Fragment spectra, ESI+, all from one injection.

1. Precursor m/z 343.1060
TOP [over 50%]: [109.1014 [C8H13+] 127.1120 [C8H15O+]]
HIGH [15 to 50%]: [57.0340 [C3H5O+] 67.0546 [C5H7+]]
MID [4 to 15%]: [71.0495 [C4H7O+] 81.0701 [C6H9+] 83.0857 [C6H11+] 85.0649 [C5H9O+] 110.1047 128.1153 163.0755 [C10H11O2+ (loss of C2H12O7S)]]
LOW [up to 4%]: [55.0548 69.0702 89.0598 105.0336]
Ion C12H23O9S+, likely [M+H]+ of C12H22O9S; structure open. This ion alone may not settle the call. Estimated probability 0.91. Elutes at 74 s.

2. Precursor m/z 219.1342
TOP [over 50%]: [60.0449 [C2H6NO+ (loss of C7H13NO3)] 86.0966 [C5H12N+ (loss of C4H7NO4)] 132.1022 [C6H14NO2+ (loss of C3H5NO2)] 173.1288 [C8H17N2O2+ (loss of CH2O2)]]
HIGH [15 to 50%]: [72.0811 [C4H10N+ (loss of C5H9NO4)] 74.0604 [C3H8NO+ (loss of C6H11NO3)] 156.1020 [C8H14NO2+ (loss of CH5NO2)] 202.1079 [C9H16NO4+ (loss of NH3)] 219.1338 [precursor]]
MID [4 to 15%]: [55.0548 [C4H7+ (loss of C5H12N2O4)] 56.0500 [C3H6N+ (loss of C6H13NO4)] 73.0845 83.0493 [C5H7O+ (loss of C4H12N2O3)] 84.0810 [C5H10N+ (loss of C4H9NO4)] 87.0554 [C3H7N2O+ (loss of C6H12O3)] 87.0999 88.0394 [C3H6NO2+ (loss of C6H13NO2)] 100.0758 [C5H10NO+ (loss of C4H9NO3)] 101.0599 [C5H9O2+ (loss of C4H10N2O2)] 102.0550 [C4H8NO2+ (loss of C5H11NO2)] 111.0443 [C6H7O2+ (loss of C3H12N2O2)] 112.0759 [C6H10NO+ (loss of C3H9NO3)] 118.0864 [C5H12NO2+ (loss of C4H7NO2)] 126.0917 [C7H12NO+ (loss of C2H7NO3)] 128.1072 [C7H14NO+ (loss of C2H5NO3)] 133.1056 144.1023 [C7H14NO2+ (loss of C2H5NO2)] 158.1177 [C8H16NO2+ (loss of CH3NO2)] 167.0706 172.1332 174.1128 [C8H16NO3+ (loss of CH3NO)] 174.1321 184.0974 [C9H14NO3+ (loss of H2O + NH3)] 185.0811 201.1139 201.1239 [C9H17N2O3+ (loss of H2O)]]
Ion C9H19N2O4+, likely [M+H]+ of C9H18N2O4; structure open. Class: Carboxylic acids and derivatives. Estimated probability 0.98. Elutes at 33 s.
Structure candidates for C9H18N2O4 [M+H]+, most likely first: 0.06 Ser-Ile, CCC(C)C(NC(=O)C(N)CO)C(=O)O; 0.05 Serylleucine, CC(C)CC(NC(=O)C(N)CO)C(=O)O; 0.89 none of these

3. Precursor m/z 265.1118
TOP [over 50%]: [122.0715 [C6H8N3+ (loss of C6H9NOS)]]
HIGH [15 to 50%]: [144.0481 [C6H10NOS+ (loss of C6H7N3)]]
MID [4 to 15%]: [123.0749]
LOW [up to 4%]: [74.0603 81.0450 165.1025 166.0866]
Composition C12H17N4OS+; not identified further. Class: Diazines. Estimated probability 1.00. Elutes at 67 s.

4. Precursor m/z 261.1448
TOP [over 50%]: [86.0966 [C5H12N+ (loss of C6H9NO5)] 197.1290 [C10H17N2O2+ (loss of CH2O2 + H2O)]]
HIGH [15 to 50%]: [84.0446 [C4H6NO+ (loss of C7H15NO4)] 129.0661 [C5H9N2O2+ (loss of C6H12O3)] 132.1022 [C6H14NO2+ (loss of C5H7NO3)] 243.1342 [C11H19N2O4+ (loss of H2O)]]
MID [4 to 15%]: [83.0605 [C4H7N2+ (loss of C7H14O5)] 96.0445 [C5H6NO+ (loss of C6H15NO4)] 102.0551 [C4H8NO2+ (loss of C7H13NO3)] 198.1325 225.1236 [C11H17N2O3+ (loss of 2 H2O)] 242.1500 244.1377]
LOW [up to 4%]: [69.0702 72.0811 85.0480 87.0999 100.0759 101.0600 123.0443 133.1056 143.1182 165.0550 169.1338 214.1078 216.0871]
Ion C11H21N2O5+, likely [M+H]+ of C11H20N2O5; structure open. Class: Carboxylic acids and derivatives. Estimated probability 0.98. Elutes at 37 s.
Structure candidates for C11H20N2O5 [M+H]+, most likely first: 0.43 glutamylisoleucine, CCC(C)C(NC(=O)C(N)CCC(=O)O)C(=O)O; 0.03 Glu-Leu, CC(C)CC(NC(=O)C(N)CCC(=O)O)C(=O)O; 0.03 gamma-Glu-Ile, CCC(C)C(NC(=O)CCC(N)C(=O)O)C(=O)O; 0.51 none of these

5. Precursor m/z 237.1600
TOP [over 50%]: [101.0599 [C5H9O2+ (loss of C8H12N2)] 137.1077 [C8H13N2+ (loss of C5H8O2)] 237.1600 [precursor]]
HIGH [15 to 50%]: [55.0548 [C4H7+ (loss of C9H14N2O2)]]
MID [4 to 15%]: [59.0496 [C3H7O+ (loss of C10H14N2O)] 83.0493 [C5H7O+ (loss of C8H14N2O)] 121.0650 [C8H9O+ (loss of C5H12N2O)] 132.0811 [C9H10N+ (loss of C4H11NO2)] 138.0553 [C7H8NO2+ (loss of C6H13N)] 138.1110 192.1023 [C11H14NO2+ (loss of C2H7N)]]
LOW [up to 4%]: [89.0598 100.0758 102.0632 193.1342]
Composition C13H21N2O2+; not identified further. Estimated probability 0.99. Elutes at 59 s.

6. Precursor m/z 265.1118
TOP [over 50%]: [122.0715 [C6H8N3+ (loss of C6H9NOS)]]
HIGH [15 to 50%]: [144.0481 [C6H10NOS+ (loss of C6H7N3)]]
MID [4 to 15%]: [123.0749]
LOW [up to 4%]: [81.0450]
Composition C12H17N4OS+; not identified further. Class: Diazines. Estimated probability 1.00. Elutes at 78 s.

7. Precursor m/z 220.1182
TOP [over 50%]: [90.0551 [C3H8NO2+ (loss of C6H10O3)]]
HIGH [15 to 50%]: [116.0345 [C4H6NO3+ (loss of C5H12O2)] 184.0972 [C9H14NO3+ (loss of 2 H2O)] 202.1078 [C9H16NO4+ (loss of H2O)] 220.1181 [precursor]]
MID [4 to 15%]: [58.0656 60.0449 72.0447 [C3H6NO+ (loss of C6H12O4)] 85.0649 [C5H9O+ (loss of C4H9NO4)] 86.0966 [C5H12N+ (loss of C4H6O5)] 87.0442 98.0237 [C4H4NO2+ (loss of C5H14O3)] 103.0754 [C5H11O2+ (loss of C4H7NO3)] 119.0494 124.0760 [C7H10NO+ (loss of C2H8O4)] 132.1023 142.0867 [C7H12NO2+ (loss of C2H6O3)] 173.1288 174.1129 [C8H16NO3+ (loss of CH2O2)] 178.1230]
LOW [up to 4%]: [57.0704 [C4H9+ (loss of C5H9NO5)] 59.0496 [C3H7O+ (loss of C6H11NO4)] 69.0702 [C5H9+ (loss of C4H9NO5)] 73.0287 [C3H5O2+ (loss of C6H13NO3)] 74.0604 90.0914 95.0492 [C6H7O+ (loss of C3H11NO4)] 104.0707 133.0765 139.0757 166.0863 [C9H12NO2+ (loss of 3 H2O)] 169.0498 185.0814 185.1005 203.0818 203.1112]
Tentative: pantothenic acid (C9H17NO5, [M+H]+), CC(C)(CO)C(O)C(=O)NCCC(=O)O, or a close isomer. Belongs to Organooxygen compounds. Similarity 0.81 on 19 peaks. Elutes at 40 s.

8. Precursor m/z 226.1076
TOP [over 50%]: [126.0552 [C6H8NO2+ (loss of C5H8O2)] 226.1075 [precursor]]
HIGH [15 to 50%]: [101.0598 [C5H9O2+ (loss of C6H7NO2)]]
MID [4 to 15%]: [55.0547 [C4H7+ (loss of C7H9NO4)] 83.0493 [C5H7O+ (loss of C6H9NO3)]]
LOW [up to 4%]: [59.0496 82.0653 102.0632 127.0585 208.0972]
Ion formula probably C11H16NO4+. Estimated probability 0.63. Elutes at 56 s.
Structure candidates for C11H15NO4 [M+H]+, most likely first: 0.35 5-(3-hydroxy-2-methyl-4-oxo-1-pyridinyl)pentanoic acid, Cc1c(O)c(=O)ccn1CCCCC(=O)O; 0.65 none of these

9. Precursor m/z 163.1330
TOP [over 50%]: [57.0340 [C3H5O+ (loss of C5H14O2)] 109.1014 [C8H13+ (loss of 3 H2O)]]
HIGH [15 to 50%]: [67.0547 [C5H7+ (loss of C3H12O3)] 127.1121 [C8H15O+ (loss of 2 H2O)]]
MID [4 to 15%]: [55.0548 [C4H7+ (loss of C4H12O3)] 57.0704 [C4H9+ (loss of C4H10O3)] 69.0703 [C5H9+ (loss of C3H10O3)] 71.0495 [C4H7O+ (loss of C4H12O2)] 81.0701 [C6H9+ (loss of C2H10O3)] 83.0857 [C6H11+ (loss of C2H8O3)] 85.0649 [C5H9O+ (loss of C3H10O2)] 110.1047]
LOW [up to 4%]: [58.0373 128.1153]
Ion C8H19O3+, likely [M+H]+ of C8H18O3; structure open. Estimated probability 0.99. Elutes at 76 s.

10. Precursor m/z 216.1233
TOP [over 50%]: [156.1021 [C8H14NO2+ (loss of C2H4O2)]]
HIGH [15 to 50%]: [72.0811 [C4H10N+ (loss of C6H8O4)] 86.0966 [C5H12N+ (loss of C5H6O4)] 101.0599 [C5H9O2+ (loss of C5H9NO2)] 154.1229 [C9H16NO+ (loss of CH2O3)] 172.1331 [C9H18NO2+ (loss of CO2)] 174.1128 [C8H16NO3+ (loss of C2H2O)] 181.0862 [C10H13O3+ (loss of H2O + NH3)] 216.1232 [precursor]]
MID [4 to 15%]: [74.0604 [C3H8NO+ (loss of C7H10O3)] 82.0653 [C5H8N+ (loss of C5H10O4)] 83.0493 [C5H7O+ (loss of C5H11NO3)] 93.0700 [C7H9+ (loss of C3H9NO4)] 95.0492 [C6H7O+ (loss of C4H11NO3)] 95.0856 [C7H11+ (loss of C3H7NO4)] 99.0441 [C5H7O2+ (loss of C5H11NO2)] 107.0856 [C8H11+ (loss of C2H7NO4)] 109.1015 [C8H13+ (loss of C2H5NO4)] 123.0807 [C8H11O+ (loss of C2H7NO3)] 125.0602 [C7H9O2+ (loss of C3H9NO2)] 125.0966 [C8H13O+ (loss of C2H5NO3)] 135.0809 [C9H11O+ (loss of CH7NO3)] 139.0761 [C8H11O2+ (loss of C2H7NO2)] 153.0912 [C9H13O2+ (loss of CH5NO2)] 157.1055 179.1069 181.1225 198.1132 [C10H16NO3+ (loss of H2O)] 199.0972 [C10H15O4+ (loss of NH3)]]
LOW [up to 4%]: [57.0340 81.0701 91.0542 97.0649 163.0757 183.1015 197.1006]
Composition C10H18NO4+; not identified further. Estimated probability 1.00. Elutes at 81 s.

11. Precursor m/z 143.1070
TOP [over 50%]: [71.0495 [C4H7O+ (loss of C4H8O)] 84.9599 85.0649 [C5H9O+ (loss of C3H6O)] 107.0857 [C8H11+ (loss of 2 H2O)]]
HIGH [15 to 50%]: [55.0548 [C4H7+ (loss of C4H8O2)] 73.0651 [C4H9O+ (loss of C4H6O)] 97.1013 [C7H13+ (loss of CH2O2)] 125.0964 [C8H13O+ (loss of H2O)] 143.1069 [precursor]]
MID [4 to 15%]: [57.0704 [C4H9+ (loss of C4H6O2)] 67.0546 [C5H7+ (loss of C3H8O2)] 69.0338 [C4H5O+ (loss of C4H10O)] 72.0528 81.0701 [C6H9+ (loss of C2H6O2)] 83.0493 [C5H7O+ (loss of C3H8O)] 83.0857 [C6H11+ (loss of C2H4O2)] 98.0601 100.1122 102.9704 108.0890 126.0997]
LOW [up to 4%]: [59.0496 69.0702 79.0544 84.0445 86.0683 97.0650 98.0966 121.9664 126.0374 126.0919]
Composition C8H15O2+; not identified further. Estimated probability 1.00. Elutes at 55 s.

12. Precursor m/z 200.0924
TOP [over 50%]: [154.0865 [C8H12NO2+ (loss of CH2O2)]]
HIGH [15 to 50%]: [200.0922 [precursor]]
MID [4 to 15%]: [84.0445 126.0916 [C7H12NO+ (loss of C2H2O3)] 130.0502 155.0898 182.0816 [C9H12NO3+ (loss of H2O)]]
LOW [up to 4%]: [136.0761 137.0601 138.0917 155.0705 156.1020 [C8H14NO2+ (loss of CO2)] 183.0850]
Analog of Penicillic acid (C=C(C)C(=O)C(=CC(=O)O)OC); mass difference +29.0265, +CH3N. Formula C9H13NO4, [M+H]+. The formula is firmer than the structure. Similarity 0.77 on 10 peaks. Elutes at 37 s.

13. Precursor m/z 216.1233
TOP [over 50%]: [86.0966 [C5H12N+ (loss of C5H6O4)]]
HIGH [15 to 50%]: [113.0599 [C6H9O2+ (loss of C4H9NO2)] 152.1071 [C9H14NO+ (loss of CH2O2 + H2O)]]
MID [4 to 15%]: [67.0546 [C5H7+ (loss of C5H11NO4)] 69.0702 [C5H9+ (loss of C5H9NO4)] 72.0811 [C4H10N+ (loss of C6H8O4)] 85.0650 [C5H9O+ (loss of C5H9NO3)] 95.0491 [C6H7O+ (loss of C4H11NO3)] 99.0442 [C5H7O2+ (loss of C5H11NO2)] 100.0758 [C5H10NO+ (loss of C5H8O3)] 104.0707 [C4H10NO2+ (loss of C6H8O2)] 153.0912 [C9H13O2+ (loss of CH5NO2)] 156.1022 [C8H14NO2+ (loss of C2H4O2)] 180.1023 [C10H14NO2+ (loss of 2 H2O)] 198.1129 [C10H16NO3+ (loss of H2O)] 216.1234 [precursor]]
LOW [up to 4%]: [55.0547 71.0495 86.0602 93.0700 95.0856 101.0600 107.0857 111.0806 118.0868 135.0806 146.0275 155.0701 181.0861 181.1225 183.1021 192.9778 199.0971]
Composition C10H18NO4+; not identified further. Estimated probability 1.00. Elutes at 70 s.

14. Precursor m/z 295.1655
TOP [over 50%]: [295.1654 [precursor]]
HIGH [15 to 50%]: [55.0548 [C4H7+] 101.0599 [C5H9O2+ (loss of C10H14N2O2)] 177.1026 [C10H13N2O+ (loss of C5H10O3)] 195.1133 [C10H15N2O2+ (loss of C5H8O2)]]
MID [4 to 15%]: [69.0702 [C5H9+] 83.0493 [C5H7O+] 115.0756 [C6H11O2+ (loss of C9H12N2O2)] 149.1076 [C9H13N2+ (loss of C6H10O4)]]
LOW [up to 4%]: [56.0581 59.0496 [C3H7O+] 70.0654 73.0651 [C4H9O+] 97.0650 [C6H9O+ (loss of C9H14N2O3)] 102.0633 116.0789 117.0547 123.0922 136.0758 143.0704 150.1110 161.1078 178.0866 178.1059 181.0862 196.0969 196.1166 241.1070 259.1179 277.1550 278.1505]
Composition C15H23N2O4+; not identified further. Estimated probability 0.95. Elutes at 57 s.

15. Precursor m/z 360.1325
TOP [over 50%]: [109.1014 [C8H13+] 127.1120 [C8H15O+]]
MID [4 to 15%]: [57.0340 [C3H5O+] 67.0546 [C5H7+] 110.1047 128.1153]
LOW [up to 4%]: [69.0703 83.0857]
Ion C12H26NO9S+, likely [M+NH4]+ of C12H22O9S; structure open. This ion alone may not settle the call. Estimated probability 0.90. Elutes at 62 s.

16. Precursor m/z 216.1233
TOP [over 50%]: [142.0502 [C6H8NO3+ (loss of C4H10O)] 198.1130 [C10H16NO3+ (loss of H2O)]]
HIGH [15 to 50%]: [84.0446 [C4H6NO+ (loss of C6H12O3)] 114.0552 [C5H8NO2+ (loss of C5H10O2)] 121.0651 [C8H9O+ (loss of C2H9NO3)] 130.0503 [C5H8NO3+ (loss of C5H10O)] 216.1234 [precursor]]
MID [4 to 15%]: [68.0499 [C4H6N+ (loss of C6H12O4)] 69.0703 [C5H9+ (loss of C5H9NO4)] 72.0811 [C4H10N+ (loss of C6H8O4)] 96.0445 [C5H6NO+ (loss of C5H12O3)] 100.0758 [C5H10NO+ (loss of C5H8O3)] 111.0807 [C7H11O+ (loss of C3H7NO3)] 138.0919 [C8H12NO+ (loss of C2H6O3)] 172.0428 199.1166]
LOW [up to 4%]: [84.0809 85.0649 93.0700 99.0441 101.0600 112.0759 122.0684 139.0756 143.0535 152.1075 156.0658 170.0814 170.1180 171.0653 181.0866 198.0773]
Ion C10H18NO4+, likely [M+H]+ of C10H17NO4; structure open. Estimated probability 0.98. Elutes at 58 s.
Structure candidates for C10H17NO4 [M+H]+, most likely first: 0.42 CC(C)(O)CCN1C(=O)CCC1C(=O)O; 0.58 none of these

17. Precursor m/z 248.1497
TOP [over 50%]: [85.0650 [C5H9O+ (loss of C6H13NO4)] 100.0758 [C5H10NO+ (loss of C6H12O4)] 112.0759 [C6H10NO+ (loss of C5H12O4)] 130.0866 [C6H12NO2+ (loss of C5H10O3)] 170.1178 [C9H16NO2+ (loss of C2H6O3)] 184.1336 [C10H18NO2+ (loss of CH2O2 + H2O)] 230.1390 [C11H20NO4+ (loss of H2O)]]
HIGH [15 to 50%]: [84.0809 [C5H10N+ (loss of C6H12O5)] 86.0965 [C5H12N+ (loss of C6H10O5)] 101.0599 [C5H9O2+ (loss of C6H13NO3)] 150.0555 [C8H8NO2+ (loss of C3H14O3)] 156.1022 [C8H14NO2+ (loss of C3H8O3)] 166.1228 [C10H16NO+ (loss of CH6O4)] 186.1129 [C9H16NO3+ (loss of C2H6O2)] 188.1286 [C9H18NO3+ (loss of C2H4O2)] 202.1442 [C10H20NO3+ (loss of CH2O2)] 206.1390 [C9H20NO4+ (loss of C2H2O)] 212.1286 [C11H18NO3+ (loss of 2 H2O)] 248.1500 [precursor]]
MID [4 to 15%]: [55.0547 [C4H7+ (loss of C7H15NO5)] 88.0758 [C4H10NO+ (loss of C7H12O4)] 97.0648 [C6H9O+ (loss of C5H13NO4)] 107.0856 [C8H11+ (loss of C3H11NO5)] 121.1013 [C9H13+ (loss of C2H9NO5)] 134.0814 [C5H12NO3+ (loss of C6H10O2)] 140.1076 [C8H14NO+ (loss of C3H8O4)] 149.1079 158.1176 [C8H16NO2+ (loss of C3H6O3)] 167.1069 [C10H15O2+ (loss of CH7NO3)] 184.0968 [C9H14NO3+ (loss of C2H8O2)] 185.1371 195.1013 [C11H15O3+ (loss of 2 H2O + NH3)] 202.1085 [C9H16NO4+ (loss of C2H6O)] 204.1234 [C9H18NO4+ (loss of C2H4O)] 224.9279 231.1411]
Ion C11H22NO5+, likely [M+H]+ of C11H21NO5; structure open. Estimated probability 0.97. Elutes at 60 s.

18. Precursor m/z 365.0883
TOP [over 50%]: [127.1121 [C8H15O+] 167.1045 [C8H16NaO2+ (loss of C4H6O7S)] 267.1205 [C12H20NaO5+ (loss of H2O4S)]]
HIGH [15 to 50%]: [57.0340 [C3H5O+] 109.1014 [C8H13+] 202.9627 [C4H4NaO6S+ (loss of C8H18O3)] 220.9728 [C4H6NaO7S+ (loss of C8H16O2)] 249.1100 347.0773 [C12H20NaO8S+ (loss of H2O)]]
MID [4 to 15%]: [67.0546 [C5H7+] 116.0709 128.1154 168.1078 185.1152 [C8H18NaO3+ (loss of C4H4O6S)] 223.1080 223.1559 250.1133 251.1503 268.1250]
LOW [up to 4%]: [69.0704 70.0655 83.0859 86.0963 101.0600 110.0716 110.1048 188.0707 221.9760 229.0972 239.1256 265.1053 266.1074 329.0659 348.0811 365.0870 [precursor]]
Ion C12H22NaO9S+, likely [M+Na]+ of C12H22O9S; structure open. Class: Fatty Acyls. Estimated probability 0.93. Elutes at 65 s.

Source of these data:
Sample origin: Homo sapiens
MS platform: Q Exactive
Study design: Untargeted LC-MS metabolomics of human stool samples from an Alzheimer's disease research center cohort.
Material: stool
Data set: U19 Stanford ADRC Samples
MassIVE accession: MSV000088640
